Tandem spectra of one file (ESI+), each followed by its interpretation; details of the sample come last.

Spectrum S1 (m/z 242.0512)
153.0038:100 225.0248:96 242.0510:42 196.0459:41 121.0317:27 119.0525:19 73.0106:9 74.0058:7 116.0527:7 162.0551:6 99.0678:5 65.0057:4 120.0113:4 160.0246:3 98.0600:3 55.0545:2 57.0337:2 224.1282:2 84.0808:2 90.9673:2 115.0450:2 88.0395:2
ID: Main product ions: 225.0248 C7H13O4S2+, 196.0459 C6H14NO2S2+, 153.0038 C4H9O2S2+, 121.0317 C4H9O2S+. Likely formula C7H15NO4S2 ([M+H]+, ion C7H16NO4S2+). Class: Carboxylic acids and derivatives. Confidence 0.98. RT 8.4 min.
Structure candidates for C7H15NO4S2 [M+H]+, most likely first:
- 2-amino-3-(3-methylsulfonylpropylsulfanyl)propanoic acid, CS(=O)(=O)CCCSCC(N)C(=O)O (in silico) 0.13
- something else 0.87

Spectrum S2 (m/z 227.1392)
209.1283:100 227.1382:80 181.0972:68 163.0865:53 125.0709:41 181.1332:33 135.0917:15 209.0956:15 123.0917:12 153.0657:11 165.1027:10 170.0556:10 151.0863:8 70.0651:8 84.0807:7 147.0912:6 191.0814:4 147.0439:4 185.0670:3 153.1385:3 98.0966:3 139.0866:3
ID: Main product ions: 209.1283 C11H17N2O2+, 181.0972 C9H13N2O2+, 163.0865 C9H11N2O+, 125.0709 C6H9N2O+. Likely formula C11H18N2O3 ([M+H]+, ion C11H19N2O3+). Confidence 0.85. RT 8.4 min.

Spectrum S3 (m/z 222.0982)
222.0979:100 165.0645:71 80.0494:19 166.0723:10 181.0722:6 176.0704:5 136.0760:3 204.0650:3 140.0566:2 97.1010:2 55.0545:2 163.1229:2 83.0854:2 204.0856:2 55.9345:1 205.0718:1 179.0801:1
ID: Fragments: 181.0722 C7H9N4O2+, 166.0723 C6H8N5O+, 80.0494 C5H6N+. Ion formula probably C9H12N5O2+. Confidence 0.73. RT 8.5 min.

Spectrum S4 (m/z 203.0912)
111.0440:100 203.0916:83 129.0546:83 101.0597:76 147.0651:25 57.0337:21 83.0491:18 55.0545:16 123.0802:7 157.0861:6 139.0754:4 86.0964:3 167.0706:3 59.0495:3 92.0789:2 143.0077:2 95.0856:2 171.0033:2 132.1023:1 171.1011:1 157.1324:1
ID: Peaks explained: 129.0546 C6H9O3+, 111.0440 C6H7O2+. Likely formula C9H14O5 ([M+H]+, ion C9H15O5+). Confidence 0.71. RT 8.2 min.
Structure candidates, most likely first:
- 6-(2,3-dihydroxypropoxy)-6-oxohexanoic acid, O=C(O)CCCCC(=O)OCC(O)CO as [M+H-H2O]+ 0.09
- 6-(oxiran-2-ylmethoxy)-6-oxohexanoic acid, O=C(O)CCCCC(=O)OCC1CO1 as [M+H]+ 0.03
- O=C1CCCCC(=O)OCC(O)CO1 as [M+H]+ (in silico) 0.03
- something else 0.85

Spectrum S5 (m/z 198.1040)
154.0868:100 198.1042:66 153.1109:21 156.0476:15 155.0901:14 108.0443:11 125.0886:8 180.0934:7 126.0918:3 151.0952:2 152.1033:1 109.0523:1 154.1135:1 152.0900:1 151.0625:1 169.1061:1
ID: Unassigned. RT 8.3 min.

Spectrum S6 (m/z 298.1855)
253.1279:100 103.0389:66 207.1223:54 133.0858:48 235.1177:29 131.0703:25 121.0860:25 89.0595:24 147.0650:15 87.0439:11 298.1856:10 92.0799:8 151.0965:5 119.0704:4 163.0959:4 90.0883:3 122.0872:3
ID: Assigned ions: 253.1279 C10H21O7+, 207.1223 C9H19O5+, 133.0858 C6H13O3+, 103.0389 C4H7O3+. Likely formula C12H24O7 ([M+NH4]+, ion C12H28NO7+). Confidence 0.97. RT 8.2 min.
Structure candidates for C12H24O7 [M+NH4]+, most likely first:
- CCOC(=O)COCCOCCOCCOCCO 0.48
- something else 0.52

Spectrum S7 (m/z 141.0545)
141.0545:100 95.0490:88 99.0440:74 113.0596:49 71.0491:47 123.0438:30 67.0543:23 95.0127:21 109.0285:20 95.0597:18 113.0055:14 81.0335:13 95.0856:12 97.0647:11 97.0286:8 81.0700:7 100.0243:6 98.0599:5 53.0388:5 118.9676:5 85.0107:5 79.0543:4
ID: Fragment formulas: 123.0438 C7H7O2+, 113.0596 C6H9O2+, 99.0440 C5H7O2+, 95.0490 C6H7O+, 71.0491 C4H7O+, 67.0543 C5H7+. Ion formula C7H9O3+; adduct and structure open. Confidence 0.99. RT 8.5 min.

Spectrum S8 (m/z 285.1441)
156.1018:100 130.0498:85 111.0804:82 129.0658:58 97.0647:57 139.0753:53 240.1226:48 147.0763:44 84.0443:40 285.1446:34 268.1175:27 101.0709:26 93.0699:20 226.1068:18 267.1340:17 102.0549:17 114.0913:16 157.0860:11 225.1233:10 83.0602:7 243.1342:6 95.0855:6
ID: Main product ions: 156.1018 C8H14NO2+, 139.0753 C8H11O2+, 130.0498 C5H8NO3+, 129.0658 C5H9N2O2+, 111.0804 C7H11O+, 97.0647 C6H9O+. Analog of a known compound (CCCC=CC(=O)NC(CCC(N)=O)C(=O)O); mass difference +42.0106, +C2H2O. Formula C13H20N2O5, [M+H]+. The formula is firmer than the structure. RT 8.2 min.

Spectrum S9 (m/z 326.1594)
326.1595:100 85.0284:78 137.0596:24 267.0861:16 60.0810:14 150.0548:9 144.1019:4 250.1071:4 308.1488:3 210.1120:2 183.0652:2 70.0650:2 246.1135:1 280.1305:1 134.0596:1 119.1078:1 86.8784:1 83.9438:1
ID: Main product ions: 267.0861 C13H15O6+, 137.0596 C8H9O2+, 85.0284 C4H5O2+, 60.0810 C3H10N+. Likely formula C16H23NO6 ([M+H]+, ion C16H24NO6+). Confidence 0.95. RT 8.4 min.
Structure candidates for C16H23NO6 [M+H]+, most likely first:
- COc1cc(CC(=O)OC(CC(=O)[O-])C[N+](C)(C)C)ccc1O (in silico) 0.15
- something else 0.85

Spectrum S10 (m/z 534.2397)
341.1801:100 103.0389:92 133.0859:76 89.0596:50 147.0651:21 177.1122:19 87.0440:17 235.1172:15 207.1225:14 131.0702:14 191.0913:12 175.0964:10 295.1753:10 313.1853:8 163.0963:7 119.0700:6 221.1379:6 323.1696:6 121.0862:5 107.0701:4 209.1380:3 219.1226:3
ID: Peaks explained: 341.1801 C14H29O9+, 177.1122 C8H17O4+, 147.0651 C6H11O4+, 133.0859 C6H13O3+, 103.0389 C4H7O3+, 89.0596 C4H9O2+. Likely formula C20H36O15 ([M+NH4]+, ion C20H40NO15+). Confidence 0.97. RT 8.5 min.
Structure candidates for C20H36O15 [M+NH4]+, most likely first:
- O=C(COCCOCCOCCOCCOCCOCCO)OC1OC(C(=O)O)C(O)C(O)C1O (in silico) 0.15
- something else 0.85

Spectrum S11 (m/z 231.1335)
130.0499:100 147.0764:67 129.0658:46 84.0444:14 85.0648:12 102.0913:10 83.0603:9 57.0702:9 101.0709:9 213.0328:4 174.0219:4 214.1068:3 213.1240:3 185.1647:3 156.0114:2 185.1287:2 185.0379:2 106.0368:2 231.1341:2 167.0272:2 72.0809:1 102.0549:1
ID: Fragments: 147.0764 C5H11N2O3+, 130.0499 C5H8NO3+, 129.0658 C5H9N2O2+, 102.0913 C5H12NO+, 85.0648 C5H9O+, 84.0444 C4H6NO+. Likely formula C10H18N2O4 ([M+H]+, ion C10H19N2O4+). Class: Carboxylic acids and derivatives. Confidence 0.95. RT 8.4 min.
Structure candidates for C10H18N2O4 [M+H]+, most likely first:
- valerylglutamine, CCCCC(=O)NC(CCC(N)=O)C(=O)O 0.21
- isovalerylglutamine, CC(C)CC(=O)NC(CCC(N)=O)C(=O)O 0.06
- something else 0.73

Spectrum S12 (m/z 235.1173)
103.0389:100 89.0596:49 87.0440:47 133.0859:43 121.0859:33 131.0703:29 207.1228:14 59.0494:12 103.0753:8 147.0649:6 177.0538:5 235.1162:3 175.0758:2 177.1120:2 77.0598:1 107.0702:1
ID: Peaks explained: 133.0859 C6H13O3+, 103.0389 C4H7O3+, 89.0596 C4H9O2+, 87.0440 C4H7O2+. Ion formula C10H19O6+; adduct and structure open. Confidence 0.99. Possibly an in-source product of S6. RT 8.2 min.

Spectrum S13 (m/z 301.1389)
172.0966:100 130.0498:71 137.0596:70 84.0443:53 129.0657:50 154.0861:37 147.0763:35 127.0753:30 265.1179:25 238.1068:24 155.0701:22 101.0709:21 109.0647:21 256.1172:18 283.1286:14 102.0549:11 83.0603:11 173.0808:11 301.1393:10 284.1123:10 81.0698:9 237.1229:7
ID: Assigned ions: 172.0966 C8H14NO3+, 137.0596 C8H9O2+, 130.0498 C5H8NO3+. Likely formula C13H20N2O6 ([M+H]+, ion C13H21N2O6+). Confidence 0.93. RT 8.2 min.

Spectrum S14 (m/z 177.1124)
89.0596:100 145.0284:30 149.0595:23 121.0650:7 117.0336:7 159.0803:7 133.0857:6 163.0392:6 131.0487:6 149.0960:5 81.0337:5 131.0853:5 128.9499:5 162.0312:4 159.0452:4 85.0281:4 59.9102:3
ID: Fragments: 133.0857 C6H13O3+, 89.0596 C4H9O2+, 81.0337 C5H5O+. Ion formula C8H17O4+; adduct and structure open. Confidence 1.00. RT 8.2 min.

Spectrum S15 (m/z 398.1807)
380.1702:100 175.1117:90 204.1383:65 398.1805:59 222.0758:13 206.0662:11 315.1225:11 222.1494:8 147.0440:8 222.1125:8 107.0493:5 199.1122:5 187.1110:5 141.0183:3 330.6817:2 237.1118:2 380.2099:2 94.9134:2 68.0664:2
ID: Peaks explained: 380.1702 C19H26NO7+, 175.1117 C12H15O+. Likely formula C19H27NO8 ([M+H]+, ion C19H28NO8+). Confidence 0.96. RT 8.3 min.
Structure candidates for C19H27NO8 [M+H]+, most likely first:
- NCC1CCCCC1(O)c1cccc(OC2OC(C(=O)O)C(O)C(O)C2O)c1 (in silico) 0.20
- NCC1CCCCC1(OC1OC(C(=O)O)C(O)C(O)C1O)c1cccc(O)c1 (in silico) 0.03
- something else 0.77

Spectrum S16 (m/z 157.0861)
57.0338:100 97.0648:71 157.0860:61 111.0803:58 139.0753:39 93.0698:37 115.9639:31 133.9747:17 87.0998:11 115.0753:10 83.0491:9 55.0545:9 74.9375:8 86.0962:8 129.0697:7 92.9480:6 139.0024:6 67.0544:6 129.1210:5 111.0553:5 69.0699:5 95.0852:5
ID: Assigned ions: 139.0753 C8H11O2+, 111.0803 C7H11O+, 97.0648 C6H9O+, 57.0338 C3H5O+. Ion formula C8H13O3+; adduct and structure open. Confidence 1.00. RT 8.4 min.

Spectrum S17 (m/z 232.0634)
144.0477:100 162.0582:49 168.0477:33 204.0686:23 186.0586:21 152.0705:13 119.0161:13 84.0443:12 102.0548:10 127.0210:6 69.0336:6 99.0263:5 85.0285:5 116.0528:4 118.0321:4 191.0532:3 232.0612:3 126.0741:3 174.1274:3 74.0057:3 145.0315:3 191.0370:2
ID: Peaks explained: 168.0477 C8H10NOS+, 162.0582 C6H12NO2S+, 144.0477 C6H10NOS+. Ion formula C9H14NO4S+; adduct and structure open. Confidence 1.00. RT 8.6 min.

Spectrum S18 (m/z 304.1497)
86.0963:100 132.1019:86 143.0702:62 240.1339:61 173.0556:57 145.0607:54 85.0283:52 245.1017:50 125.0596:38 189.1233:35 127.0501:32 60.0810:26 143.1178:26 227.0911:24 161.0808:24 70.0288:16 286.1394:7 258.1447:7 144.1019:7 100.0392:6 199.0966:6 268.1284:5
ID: Fragment formulas: 143.0702 C7H11O3+, 132.1019 C6H14NO2+, 86.0963 C5H12N+. Ion formula C12H22N3O6+; adduct and structure open. Confidence 0.99. RT 8.2 min.

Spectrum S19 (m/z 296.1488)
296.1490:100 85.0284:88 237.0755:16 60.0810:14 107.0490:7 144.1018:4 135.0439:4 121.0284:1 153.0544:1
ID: Peaks explained: 237.0755 C12H13O5+, 85.0284 C4H5O2+, 60.0810 C3H10N+. Ion formula C15H22NO5+; adduct and structure open. Class: Fatty Acyls. Confidence 1.00. RT 8.4 min.

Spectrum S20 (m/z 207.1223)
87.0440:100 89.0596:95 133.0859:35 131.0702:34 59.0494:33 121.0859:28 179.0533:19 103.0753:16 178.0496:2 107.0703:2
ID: Fragment formulas: 133.0859 C6H13O3+, 131.0702 C6H11O3+, 89.0596 C4H9O2+, 87.0440 C4H7O2+. Ion formula C9H19O5+; adduct and structure open. Confidence 1.00. RT 8.2 min.

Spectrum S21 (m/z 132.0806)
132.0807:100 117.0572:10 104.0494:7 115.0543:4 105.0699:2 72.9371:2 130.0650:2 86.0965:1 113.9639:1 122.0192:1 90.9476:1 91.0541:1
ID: Peaks explained: 115.0543 C9H7+, 105.0699 C8H9+, 104.0494 C7H6N+, 91.0541 C7H7+. Ion formula C9H10N+; adduct and structure open. Class: Indoles and derivatives. Confidence 1.00. RT 8.3 min.

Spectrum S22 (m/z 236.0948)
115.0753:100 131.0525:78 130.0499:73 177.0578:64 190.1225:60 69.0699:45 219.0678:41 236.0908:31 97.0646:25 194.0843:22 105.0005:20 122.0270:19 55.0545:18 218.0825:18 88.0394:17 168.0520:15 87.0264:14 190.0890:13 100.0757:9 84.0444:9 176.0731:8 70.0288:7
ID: Main product ions: 219.0678 C9H15O4S+, 177.0578 C7H13O3S+, 131.0525 C6H11OS+, 130.0499 C5H8NO3+, 115.0753 C6H11O2+, 69.0699 C5H9+. Likely formula C9H17NO4S ([M+H]+, ion C9H18NO4S+). Class: Carboxylic acids and derivatives. Confidence 0.96. RT 8.5 min.
Structure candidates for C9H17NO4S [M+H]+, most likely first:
- 6-(2-amino-2-carboxyethyl)sulfanylhexanoic acid, NC(CSCCCCCC(=O)O)C(=O)O 0.38
- something else 0.62

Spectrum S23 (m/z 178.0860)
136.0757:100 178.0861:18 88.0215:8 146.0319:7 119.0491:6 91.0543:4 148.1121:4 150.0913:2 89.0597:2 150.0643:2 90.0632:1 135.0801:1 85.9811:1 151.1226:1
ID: Peaks explained: 136.0757 C8H10NO+, 119.0491 C8H7O+, 91.0543 C7H7+. Ion formula C10H12NO2+; adduct and structure open. Confidence 1.00. RT 8.6 min.

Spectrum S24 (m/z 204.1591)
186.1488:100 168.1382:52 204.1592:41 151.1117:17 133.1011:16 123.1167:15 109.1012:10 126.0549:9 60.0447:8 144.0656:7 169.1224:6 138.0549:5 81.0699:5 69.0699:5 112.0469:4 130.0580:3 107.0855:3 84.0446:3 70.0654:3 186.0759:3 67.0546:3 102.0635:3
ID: Main product ions: 186.1488 C10H20NO2+, 168.1382 C10H18NO+, 151.1117 C10H15O+, 133.1011 C10H13+, 123.1167 C9H15+, 109.1012 C8H13+. Likely formula C10H21NO3 ([M+H]+, ion C10H22NO3+). Confidence 0.97. RT 8.3 min.
Structure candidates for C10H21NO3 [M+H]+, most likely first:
- NCC(O)CCCCCCCC(=O)O (in silico) 0.07
- something else 0.93

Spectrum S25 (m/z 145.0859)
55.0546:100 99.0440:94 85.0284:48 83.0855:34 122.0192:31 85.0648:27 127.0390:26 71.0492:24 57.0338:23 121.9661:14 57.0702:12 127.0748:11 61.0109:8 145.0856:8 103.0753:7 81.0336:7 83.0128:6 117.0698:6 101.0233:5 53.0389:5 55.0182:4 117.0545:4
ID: Peaks explained: 99.0440 C5H7O2+, 55.0546 C4H7+. Ion formula C7H13O3+; adduct and structure open. Confidence 1.00. RT 8.2 min.

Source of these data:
Organism: Homo sapiens
Method: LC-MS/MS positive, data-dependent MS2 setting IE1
Material: urine
Treatment: nonsmokers
Title: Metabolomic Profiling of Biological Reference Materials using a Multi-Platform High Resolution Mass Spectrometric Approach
